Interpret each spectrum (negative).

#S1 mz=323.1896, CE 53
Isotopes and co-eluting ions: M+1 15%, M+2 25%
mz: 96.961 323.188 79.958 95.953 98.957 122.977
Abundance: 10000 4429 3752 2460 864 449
label: [HO4S-] [C15H31O5S- precursor] - - - [C2H3O4S-]
-> Likely formula C15H32O5S ([M-H]-, ion C15H31O5S-). Likely class: Organic sulfuric acids and derivatives. Estimated probability 0.96. Eluted at 0.8 min.
Ranked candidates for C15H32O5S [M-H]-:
  2-tridecoxyethyl hydrogen sulfate, CCCCCCCCCCCCCOCCOS(=O)(=O)O (61%)
  something else (39%)

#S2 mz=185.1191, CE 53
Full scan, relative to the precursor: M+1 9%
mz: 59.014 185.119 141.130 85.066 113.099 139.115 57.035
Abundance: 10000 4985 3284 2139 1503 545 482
label: [C2H3O2-] [C10H17O3- precursor] [C9H17O-] [C5H9O-] - - [C3H5O-]
-> The ion is C10H17O3-. Estimated probability 0.92. Eluted at 1.0 min.

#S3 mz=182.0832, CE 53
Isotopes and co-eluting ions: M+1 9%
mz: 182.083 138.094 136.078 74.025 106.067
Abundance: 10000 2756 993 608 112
label: [C9H12NO3- precursor] [C8H12NO-] [C8H10NO-] [C2H4NO2-] [C7H8N-]
-> The ion is C9H12NO3-. Estimated probability 0.91. Eluted at 1.4 min.

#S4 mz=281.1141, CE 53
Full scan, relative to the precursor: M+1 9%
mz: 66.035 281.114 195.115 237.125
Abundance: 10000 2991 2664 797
label: [C4H4N-] [C13H17N2O5- precursor] [C10H15N2O2-] [C12H17N2O3-]
-> Level 4: C13H18N2O5 | [M-H]-. Eluted at 1.7 min.

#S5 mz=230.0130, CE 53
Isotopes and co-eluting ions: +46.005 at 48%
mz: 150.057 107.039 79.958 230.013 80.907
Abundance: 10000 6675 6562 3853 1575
label: [C8H8NO2- from *Oc1ccc(NC(C)=O)cc1] [C6H5NO-•] - [C8H8NO5S- precursor] -
-> Paracetamol sulfate, CC(=O)Nc1ccc(OS(=O)(=O)O)cc1; C8H9NO5S, [M-H]-. No standard was run. Likely class: Organic sulfuric acids and derivatives. Estimated probability 0.91. Eluted at 2.0 min.
Ranked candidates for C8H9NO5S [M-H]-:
  Paracetamol sulfate, CC(=O)Nc1ccc(OS(=O)(=O)O)cc1 (91%)
  something else (9%)

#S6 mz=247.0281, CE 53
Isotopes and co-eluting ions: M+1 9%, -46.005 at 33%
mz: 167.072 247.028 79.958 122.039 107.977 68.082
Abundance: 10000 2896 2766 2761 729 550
label: [C9H11O3-] [C9H11O6S- precursor] - [C7H6O2-•] - -
-> The ion is C9H11O6S-. Likely class: Organic sulfuric acids and derivatives. Estimated probability 0.98. Eluted at 2.0 min.

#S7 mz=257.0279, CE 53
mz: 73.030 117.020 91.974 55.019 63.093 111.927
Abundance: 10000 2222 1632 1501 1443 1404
label: [C3H5O2-] [C4H5O4-] - [C3H3O-] - -
-> The ion is C8H10NaO8-. Another ion of the same compound would help confirm this. Estimated probability 0.95. Eluted at 2.0 min.

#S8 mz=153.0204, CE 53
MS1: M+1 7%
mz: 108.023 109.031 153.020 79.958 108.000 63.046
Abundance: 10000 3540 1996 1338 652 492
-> No annotation. Eluted at 2.1 min.

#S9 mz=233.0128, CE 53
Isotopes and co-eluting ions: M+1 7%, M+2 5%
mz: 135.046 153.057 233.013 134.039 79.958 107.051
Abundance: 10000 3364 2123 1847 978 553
label: [C8H7O2-] [C8H9O3-] [C8H9O6S- precursor] [C8H6O2-•] - [C7H7O-]
-> Likely formula C8H10O6S ([M-H]-, ion C8H9O6S-). Likely class: Organic sulfuric acids and derivatives. Estimated probability 0.98. Eluted at 2.4 min.
Ranked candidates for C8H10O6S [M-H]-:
  CC(O)c1ccc(O)c(OS(=O)(=O)O)c1 (in silico) (13%)
  CC(O)c1ccc(OS(=O)(=O)O)c(O)c1 (in silico) (4%)
  something else (83%)

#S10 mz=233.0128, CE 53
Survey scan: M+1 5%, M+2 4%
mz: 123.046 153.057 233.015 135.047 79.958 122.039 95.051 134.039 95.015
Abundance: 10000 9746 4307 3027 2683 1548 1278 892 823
label: [C7H7O2-] [C8H9O3-] [C8H9O6S- precursor] - - [C7H6O2-•] [C6H7O-] - [C5H3O2-]
-> Likely formula C8H10O6S ([M-H]-, ion C8H9O6S-). Likely class: Organic sulfuric acids and derivatives. Estimated probability 0.93. Eluted at 2.7 min.
Ranked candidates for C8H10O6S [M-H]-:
  Hydroxy Tyrosol 4-Sulfate, O=S(=O)(O)Oc1ccc(CCO)cc1O (12%)
  Hydroxytyrosol 3'-sulfate, O=S(=O)(O)Oc1cc(CCO)ccc1O (6%)
  O=S(=O)(O)Oc1cccc(CCO)c1O (in silico) (3%)
  O=S(=O)(O)Oc1c(O)cccc1CCO (in silico) (3%)
  something else (76%)

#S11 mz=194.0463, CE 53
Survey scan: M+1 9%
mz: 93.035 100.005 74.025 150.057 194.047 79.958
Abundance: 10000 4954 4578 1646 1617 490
label: [C6H5O- from *c1ccc(O)cc1] [C3H2NO3-] [C2H4NO2- glycinate] [C8H8NO2-] [C9H8NO4- precursor] -
-> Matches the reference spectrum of 4-Hydroxyhippuric acid. Formula C9H9NO4, ion [M-H]-, structure O=C(O)CNC(=O)c1ccc(O)cc1. Class: Benzenoids / Benzene and substituted derivatives. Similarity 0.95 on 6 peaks. Eluted at 3.5 min.

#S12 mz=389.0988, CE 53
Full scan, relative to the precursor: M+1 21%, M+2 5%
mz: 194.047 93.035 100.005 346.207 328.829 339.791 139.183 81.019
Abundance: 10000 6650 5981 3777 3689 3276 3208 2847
label: [C9H8NO4-] [C6H5O-] [C3H2NO3-] - - - - [CH5O4-]
-> The ion is C18H17N2O8-. Likely class: Carboxylic acids and derivatives. Another ion of the same compound would help confirm this. Estimated probability 0.98. Eluted at 3.6 min.

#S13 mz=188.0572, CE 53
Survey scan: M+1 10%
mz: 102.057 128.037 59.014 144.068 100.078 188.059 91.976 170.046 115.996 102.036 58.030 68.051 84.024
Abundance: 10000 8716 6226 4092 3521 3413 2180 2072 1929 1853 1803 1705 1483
label: [C4H8NO2-] [C5H6NO3-] [C2H3O2-] [C6H10NO3-] [C5H10NO-] [C7H10NO5- precursor] - [C7H8NO4-] - - [C2H4NO-] [C4H6N-] -
-> The ion is C7H10NO5-. Likely class: Carboxylic acids and derivatives. Estimated probability 1.00. Eluted at 3.8 min.

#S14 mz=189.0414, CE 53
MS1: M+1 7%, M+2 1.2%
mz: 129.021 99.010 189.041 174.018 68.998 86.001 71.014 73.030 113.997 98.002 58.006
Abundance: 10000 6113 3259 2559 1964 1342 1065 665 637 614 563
label: [C5H5O4-] [C4H3O3-] [C7H9O6- precursor] [C6H6O6-•] [C3HO2-] - [C3H3O2-] [C3H5O2-] - - -
-> The ion is C7H9O6-. Estimated probability 0.91. Eluted at 3.9 min.

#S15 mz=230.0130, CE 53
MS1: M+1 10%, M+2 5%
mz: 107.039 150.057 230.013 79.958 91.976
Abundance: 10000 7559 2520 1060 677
label: [C6H5NO-•] [C8H8NO2- from *Oc1ccc(NC(C)=O)cc1] [C8H8NO5S- precursor] - -
-> Paracetamol sulfate, CC(=O)Nc1ccc(OS(=O)(=O)O)cc1; C8H9NO5S, [M-H]-. No standard was run. Likely class: Organic sulfuric acids and derivatives. Estimated probability 0.93. Eluted at 3.9 min.
Ranked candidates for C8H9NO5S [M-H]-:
  Paracetamol sulfate, CC(=O)Nc1ccc(OS(=O)(=O)O)cc1 (93%)
  something else (7%)

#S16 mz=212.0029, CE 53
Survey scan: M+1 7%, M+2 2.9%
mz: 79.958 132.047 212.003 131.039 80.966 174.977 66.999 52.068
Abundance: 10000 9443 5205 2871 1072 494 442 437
label: - [C8H6NO-] [C8H6NO4S- precursor] [C8H5NO-•] [HO3S-] - - -
-> The ion is C8H6NO4S-. Estimated probability 0.92. Eluted at 5.2 min.

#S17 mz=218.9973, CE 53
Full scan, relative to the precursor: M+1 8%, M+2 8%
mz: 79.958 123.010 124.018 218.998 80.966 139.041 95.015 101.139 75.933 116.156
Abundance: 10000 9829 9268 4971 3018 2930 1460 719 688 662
label: - - [C6H4O3-•] [C7H7O6S- precursor] [HO3S-] [C7H7O3-] [C5H3O2-] - - -
-> Likely formula C7H8O6S ([M-H]-, ion C7H7O6S-). Likely class: Organic sulfuric acids and derivatives. Estimated probability 0.94. Eluted at 6.5 min.
Ranked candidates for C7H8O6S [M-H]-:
  (4-hydroxy-2-methoxyphenyl) hydrogen sulfate, COc1cc(O)ccc1OS(=O)(=O)O (14%)
  COc1cc(OS(=O)(=O)O)ccc1O (in silico) (9%)
  something else (77%)

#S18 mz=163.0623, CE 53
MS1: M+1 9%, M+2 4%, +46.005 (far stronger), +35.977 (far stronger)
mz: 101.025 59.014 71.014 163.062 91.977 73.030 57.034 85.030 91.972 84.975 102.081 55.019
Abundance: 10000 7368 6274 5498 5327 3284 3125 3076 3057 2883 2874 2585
label: [C4H5O3-] [C2H3O2-] [C3H3O2-] [C6H11O5- precursor] - [C3H5O2-] [C3H5O-] [C4H5O2-] - - - [C3H3O-]
-> The ion is C6H11O5-. Estimated probability 0.92. Eluted at 6.6 min.

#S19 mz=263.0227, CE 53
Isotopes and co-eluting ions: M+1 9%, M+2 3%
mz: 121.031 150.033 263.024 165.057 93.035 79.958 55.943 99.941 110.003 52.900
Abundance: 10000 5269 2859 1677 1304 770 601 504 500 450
label: [C7H5O2-] [C8H6O3-•] [C9H11O7S- precursor] [C9H9O3-] [C6H5O-] - - - - -
-> Likely formula C9H12O7S ([M-H]-, ion C9H11O7S-). Estimated probability 0.93. Eluted at 7.1 min.
Ranked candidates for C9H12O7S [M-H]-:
  COc1cc(C(O)COS(=O)(=O)O)ccc1O (in silico) (16%)
  3-methoxy-4-hydroxyphenylglycol sulfate, COc1cc(C(CO)OS(=O)(=O)O)ccc1O (12%)
  COc1cc(C(O)CO)ccc1OS(=O)(=O)O (11%)
  something else (61%)

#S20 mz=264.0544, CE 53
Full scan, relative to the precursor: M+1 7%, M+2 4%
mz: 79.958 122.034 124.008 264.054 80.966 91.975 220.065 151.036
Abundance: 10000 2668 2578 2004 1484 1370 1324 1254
label: - - [C2H6NO3S-] [C9H14NO6S- precursor] [HO3S-] - [C8H14NO4S-] -
-> Likely formula C9H15NO6S ([M-H]-, ion C9H14NO6S-). Estimated probability 0.83. Eluted at 7.2 min.

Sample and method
Organism: Rattus norvegicus
Acquired on: Thermo Q Exactive Orbitrap
Sample metadata: treatment: vehicle (saline); time: 3 weeks treatment; health: chronic social isolation (depression model); material: serum; group: Chronic social isolation; chromatography: HILIC; SeQuant ZIC-HILIC (150 x 2.1mm,5um)
Title: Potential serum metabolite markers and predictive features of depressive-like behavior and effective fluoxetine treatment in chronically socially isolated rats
